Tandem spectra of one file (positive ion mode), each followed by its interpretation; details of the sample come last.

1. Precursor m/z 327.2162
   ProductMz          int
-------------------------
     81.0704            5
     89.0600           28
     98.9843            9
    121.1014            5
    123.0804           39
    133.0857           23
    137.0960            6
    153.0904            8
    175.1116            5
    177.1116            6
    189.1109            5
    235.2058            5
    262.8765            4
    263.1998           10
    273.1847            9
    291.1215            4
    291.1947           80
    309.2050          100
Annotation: Peaks explained: 309.2050 C18H29O4+, 291.1947 C18H27O3+. The ion is C18H31O5+. Estimated probability 1.00. Retention time: 703 s.

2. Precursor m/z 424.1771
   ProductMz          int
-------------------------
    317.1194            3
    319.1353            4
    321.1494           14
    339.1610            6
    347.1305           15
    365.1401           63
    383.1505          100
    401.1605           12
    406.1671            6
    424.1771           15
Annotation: No annotation. Retention time: 696 s.

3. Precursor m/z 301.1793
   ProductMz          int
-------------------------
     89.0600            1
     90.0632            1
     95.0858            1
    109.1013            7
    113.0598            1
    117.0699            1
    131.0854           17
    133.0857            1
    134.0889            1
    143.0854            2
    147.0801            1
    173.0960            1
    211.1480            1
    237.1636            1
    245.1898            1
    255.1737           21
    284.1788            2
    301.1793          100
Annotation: The ion is C19H25O3+. Likely class: Prenol lipids. Estimated probability 1.00. Retention time: 780 s.

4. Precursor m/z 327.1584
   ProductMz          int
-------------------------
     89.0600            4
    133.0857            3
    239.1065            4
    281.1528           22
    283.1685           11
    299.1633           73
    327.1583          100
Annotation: The ion is C20H23O4+. Estimated probability 1.00. Retention time: 755 s.

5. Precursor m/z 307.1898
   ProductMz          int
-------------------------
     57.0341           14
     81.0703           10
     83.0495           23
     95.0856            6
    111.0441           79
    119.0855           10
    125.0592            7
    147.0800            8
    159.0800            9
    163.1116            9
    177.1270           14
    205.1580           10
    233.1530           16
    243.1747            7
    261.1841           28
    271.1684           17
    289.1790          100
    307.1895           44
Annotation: The ion is C18H27O4+. Estimated probability 0.99. Retention time: 758 s.

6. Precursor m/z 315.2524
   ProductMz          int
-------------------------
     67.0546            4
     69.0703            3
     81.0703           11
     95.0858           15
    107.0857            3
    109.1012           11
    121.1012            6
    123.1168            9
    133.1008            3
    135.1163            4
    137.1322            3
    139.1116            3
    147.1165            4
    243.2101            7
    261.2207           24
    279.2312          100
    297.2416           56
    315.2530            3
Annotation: Fragment formulas: 297.2416 C18H33O3+, 279.2312 C18H31O2+, 261.2207 C18H29O+, 95.0858 C7H11+. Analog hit: FA 18:2;O3 | [M+H-H2O]+ | delta +4.0313 | +H4. 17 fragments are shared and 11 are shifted. That gives C18H35O4+. The scaffold is a hypothesis. Retention time: 760 s.

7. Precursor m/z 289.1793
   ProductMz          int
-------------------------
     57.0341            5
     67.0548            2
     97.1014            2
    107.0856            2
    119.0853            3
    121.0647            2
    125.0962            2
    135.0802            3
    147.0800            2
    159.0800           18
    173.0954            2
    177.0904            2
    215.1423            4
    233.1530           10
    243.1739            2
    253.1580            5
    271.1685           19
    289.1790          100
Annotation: The ion is C18H25O3+. Estimated probability 1.00. Retention time: 734 s.

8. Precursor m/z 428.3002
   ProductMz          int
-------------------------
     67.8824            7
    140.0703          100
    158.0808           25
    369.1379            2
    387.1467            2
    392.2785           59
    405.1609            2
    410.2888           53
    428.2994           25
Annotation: Fragment formulas: 410.2888 C23H40NO5+, 392.2785 C23H38NO4+, 158.0808 C7H12NO3+, 140.0703 C7H10NO2+. Ion formula probably C23H42NO6+. Estimated probability 0.82. Retention time: 698 s.

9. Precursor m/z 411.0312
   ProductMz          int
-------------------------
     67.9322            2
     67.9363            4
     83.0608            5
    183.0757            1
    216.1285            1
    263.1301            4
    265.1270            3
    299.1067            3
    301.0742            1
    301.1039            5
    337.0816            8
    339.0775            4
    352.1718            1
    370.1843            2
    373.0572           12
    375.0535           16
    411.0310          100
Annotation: No confident match or formula. Retention time: 732 s.

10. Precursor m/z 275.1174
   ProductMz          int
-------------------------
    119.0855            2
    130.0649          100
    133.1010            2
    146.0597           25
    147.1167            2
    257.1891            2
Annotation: Fragments: 146.0597 C9H8NO+, 130.0649 C9H8N+. The ion is C18H15N2O+. Likely class: Indoles and derivatives. Estimated probability 0.98. Retention time: 728 s.
Chance of each structure for C18H14N2O [M+H]+: 48% 1-(1H-indol-3-ylmethyl)indole-3-carbaldehyde, O=Cc1cn(Cc2c[nH]c3ccccc23)c2ccccc12; 9% 3-[(1-methylindol-3-yl)methylidene]-1H-indol-2-one, Cn1cc(C=C2C(=O)Nc3ccccc32)c2ccccc21; 6% 1,2-bis(1H-indol-3-yl)ethanone, O=C(Cc1c[nH]c2ccccc12)c1c[nH]c2ccccc12; 4% C#Cc1ccccc1NC(=O)Cc1c[nH]c2ccccc12 (in silico); 33% other

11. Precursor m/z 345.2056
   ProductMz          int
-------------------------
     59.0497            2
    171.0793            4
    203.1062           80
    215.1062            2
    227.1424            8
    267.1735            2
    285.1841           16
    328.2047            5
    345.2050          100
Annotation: Likely formula C21H28O4 ([M+H]+, ion C21H29O4+). Likely class: Prenol lipids. Estimated probability 0.99. Retention time: 784 s.
Chance of each structure for C21H28O4 [M+H]+: 38% Methyl 15-hydroxy-7-oxodehydroabietate, COC(=O)C1(C)CCCC2(C)c3ccc(C(C)(C)O)cc3C(=O)CC12; 27% COC(=O)C1(C)CCCC2(C)c3cc(OC)c(C(C)=O)cc3CCC12; 5% COC(=O)C1(C)CCCC2(C)c3cc(O)c(C(C)C)cc3C(=O)CC12; 30% other

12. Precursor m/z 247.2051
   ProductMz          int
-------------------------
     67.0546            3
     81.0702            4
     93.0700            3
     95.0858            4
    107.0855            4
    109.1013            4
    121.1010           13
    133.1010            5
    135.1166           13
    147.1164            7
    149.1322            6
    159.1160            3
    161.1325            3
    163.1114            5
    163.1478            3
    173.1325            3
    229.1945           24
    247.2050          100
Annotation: The ion is C17H27O+. Estimated probability 1.00. Retention time: 695 s.
Chance of each structure for C17H26O [M+H]+: 13% CC(=O)CC1(C)C2CC3(CC=C2C)C(C)CCC13; 3% CCC=CCC=CCC=CCC=CCCC(C)=O (in silico); 84% other

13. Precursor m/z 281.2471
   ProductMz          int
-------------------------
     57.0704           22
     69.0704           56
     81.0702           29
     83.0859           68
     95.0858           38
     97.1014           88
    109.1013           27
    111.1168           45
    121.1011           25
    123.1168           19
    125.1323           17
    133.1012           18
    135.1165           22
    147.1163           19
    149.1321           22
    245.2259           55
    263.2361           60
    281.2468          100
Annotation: The ion is C18H33O2+. Likely class: Fatty Acyls. Estimated probability 1.00. Retention time: 731 s.

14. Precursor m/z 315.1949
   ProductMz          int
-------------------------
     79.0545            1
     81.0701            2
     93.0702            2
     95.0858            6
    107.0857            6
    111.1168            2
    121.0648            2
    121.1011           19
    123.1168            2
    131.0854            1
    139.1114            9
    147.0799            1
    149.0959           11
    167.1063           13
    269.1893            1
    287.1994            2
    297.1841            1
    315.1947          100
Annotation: Main product ions: 167.1063 C10H15O2+, 149.0959 C10H13O+, 139.1114 C9H15O+, 121.1011 C9H13+. The ion is C20H27O3+. Estimated probability 0.93. Retention time: 778 s.

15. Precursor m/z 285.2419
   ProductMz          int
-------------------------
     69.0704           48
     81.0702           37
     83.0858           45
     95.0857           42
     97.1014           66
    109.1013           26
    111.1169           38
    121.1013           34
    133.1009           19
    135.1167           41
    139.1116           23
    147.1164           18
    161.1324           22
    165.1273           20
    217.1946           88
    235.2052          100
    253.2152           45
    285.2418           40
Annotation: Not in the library, but it fragments like Methyl 12-hydroxyoctadecanoate (CCCCCCC(O)CCCCCCCCCCC(=O)OC) offset by -30.0470 = -C2H6. (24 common, 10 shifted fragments) That gives C17H32O3 ([M+H]+). The scaffold is a hypothesis. Retention time: 770 s.

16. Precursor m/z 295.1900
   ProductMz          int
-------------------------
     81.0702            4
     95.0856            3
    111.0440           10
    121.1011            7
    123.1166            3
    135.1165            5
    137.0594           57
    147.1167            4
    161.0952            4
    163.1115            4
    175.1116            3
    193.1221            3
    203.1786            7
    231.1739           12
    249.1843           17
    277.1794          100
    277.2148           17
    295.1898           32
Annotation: Likely formula C17H26O4 ([M+H]+, ion C17H27O4+). Estimated probability 0.83. Retention time: 715 s.

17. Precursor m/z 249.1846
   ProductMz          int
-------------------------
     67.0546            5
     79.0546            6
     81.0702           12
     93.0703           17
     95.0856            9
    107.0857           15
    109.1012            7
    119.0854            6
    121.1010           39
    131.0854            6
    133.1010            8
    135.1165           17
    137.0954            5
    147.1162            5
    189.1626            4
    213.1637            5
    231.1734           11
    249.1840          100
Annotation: Peaks explained: 121.1010 C9H13+, 93.0703 C7H9+. The ion is C16H25O2+. Estimated probability 1.00. Retention time: 774 s.

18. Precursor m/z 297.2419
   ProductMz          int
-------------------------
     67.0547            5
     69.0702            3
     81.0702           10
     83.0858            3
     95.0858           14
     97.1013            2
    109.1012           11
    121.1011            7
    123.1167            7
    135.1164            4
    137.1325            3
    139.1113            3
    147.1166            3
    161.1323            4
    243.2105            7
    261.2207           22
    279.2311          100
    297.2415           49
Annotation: The ion is C18H33O3+. Estimated probability 1.00. Retention time: 761 s.

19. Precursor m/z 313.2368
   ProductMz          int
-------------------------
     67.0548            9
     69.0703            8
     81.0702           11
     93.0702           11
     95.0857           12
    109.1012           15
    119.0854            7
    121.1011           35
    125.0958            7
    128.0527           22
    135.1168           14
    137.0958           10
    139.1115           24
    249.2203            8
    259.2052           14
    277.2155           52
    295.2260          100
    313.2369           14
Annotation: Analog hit: FA 18:2;O3 | [M+H-H2O]+ | delta +2.0157 | +H2. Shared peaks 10, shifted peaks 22. Ion formula C18H33O4+. The link is tentative. Retention time: 720 s.

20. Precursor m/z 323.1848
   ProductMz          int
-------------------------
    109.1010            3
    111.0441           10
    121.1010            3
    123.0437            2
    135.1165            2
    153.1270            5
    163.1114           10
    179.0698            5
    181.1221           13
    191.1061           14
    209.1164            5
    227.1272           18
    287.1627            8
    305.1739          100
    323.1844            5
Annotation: Likely formula C18H26O5 ([M+H]+, ion C18H27O5+). Estimated probability 0.86. Retention time: 737 s.

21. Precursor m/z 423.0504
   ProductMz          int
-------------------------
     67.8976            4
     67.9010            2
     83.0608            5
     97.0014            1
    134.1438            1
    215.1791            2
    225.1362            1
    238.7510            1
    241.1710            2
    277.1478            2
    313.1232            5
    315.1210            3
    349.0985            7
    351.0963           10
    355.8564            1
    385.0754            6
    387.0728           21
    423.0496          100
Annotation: Unassigned. Retention time: 748 s.

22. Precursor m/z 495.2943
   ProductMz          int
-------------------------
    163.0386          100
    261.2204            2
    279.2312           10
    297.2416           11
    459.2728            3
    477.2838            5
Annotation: Fragments: 297.2416 C18H33O3+, 163.0386 C9H7O3+. The ion is C27H43O8+. Estimated probability 0.99. Retention time: 742 s.

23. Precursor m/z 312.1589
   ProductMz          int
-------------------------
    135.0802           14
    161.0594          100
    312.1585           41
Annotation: Fragment formulas: 161.0594 C10H9O2+, 135.0802 C9H11O+. The ion is C19H22NO3+. Estimated probability 0.99. Retention time: 718 s.

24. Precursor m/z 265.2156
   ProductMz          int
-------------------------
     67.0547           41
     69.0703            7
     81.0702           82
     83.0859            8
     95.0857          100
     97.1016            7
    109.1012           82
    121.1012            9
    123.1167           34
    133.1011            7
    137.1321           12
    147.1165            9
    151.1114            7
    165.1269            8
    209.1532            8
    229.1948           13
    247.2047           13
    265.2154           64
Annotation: The ion is C17H29O2+. Estimated probability 1.00. Retention time: 695 s.

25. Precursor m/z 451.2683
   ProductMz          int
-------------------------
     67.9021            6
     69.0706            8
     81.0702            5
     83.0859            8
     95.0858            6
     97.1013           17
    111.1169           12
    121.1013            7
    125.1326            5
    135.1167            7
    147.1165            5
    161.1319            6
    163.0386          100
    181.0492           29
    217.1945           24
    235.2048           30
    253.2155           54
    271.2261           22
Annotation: The ion is C25H39O7+. Estimated probability 1.00. Retention time: 748 s.

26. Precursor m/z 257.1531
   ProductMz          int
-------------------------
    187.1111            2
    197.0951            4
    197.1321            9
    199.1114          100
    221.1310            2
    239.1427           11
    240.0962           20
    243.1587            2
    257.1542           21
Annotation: Fragments: 239.1427 C17H19O+, 199.1114 C14H15O+, 197.1321 C15H17+. The ion is C17H21O2+. Estimated probability 0.99. Retention time: 790 s.

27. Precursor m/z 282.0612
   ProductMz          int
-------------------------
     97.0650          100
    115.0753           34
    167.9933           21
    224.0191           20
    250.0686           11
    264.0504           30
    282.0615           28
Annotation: Likely formula C13H15NO2S2 ([M+H]+, ion C13H16NO2S2+). Likely class: Benzothiazoles. Estimated probability 0.91. Retention time: 705 s.
Chance of each structure for C13H15NO2S2 [M+H]+: 7% CC(=O)CC(O)CCSc1nc2ccccc2s1 (in silico); 5% CC(=O)CC(C)(O)CSc1nc2ccccc2s1 (in silico); 88% other

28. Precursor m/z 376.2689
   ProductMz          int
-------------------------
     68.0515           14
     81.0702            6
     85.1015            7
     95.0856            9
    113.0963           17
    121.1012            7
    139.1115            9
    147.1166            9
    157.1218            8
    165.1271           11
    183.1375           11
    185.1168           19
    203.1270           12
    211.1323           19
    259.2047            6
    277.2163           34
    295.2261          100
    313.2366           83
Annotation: The ion is C19H38NO6+. Likely class: Fatty Acyls. Estimated probability 0.98. Retention time: 779 s.

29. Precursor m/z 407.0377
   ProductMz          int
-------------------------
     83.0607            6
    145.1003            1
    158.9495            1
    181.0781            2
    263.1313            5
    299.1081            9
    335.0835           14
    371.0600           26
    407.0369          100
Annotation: No annotation. Retention time: 724 s.

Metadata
Source: Solanum argenteum
Instrument: Q Exactive Plus
Preparation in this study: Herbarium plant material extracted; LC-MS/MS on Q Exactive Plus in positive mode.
Material: herbarium plant specimen
Method: positive mode, Q Exactive Plus
Project: RFA Herbarium Solanum samples 2018
Tags: Solanum, Herbarium
MassIVE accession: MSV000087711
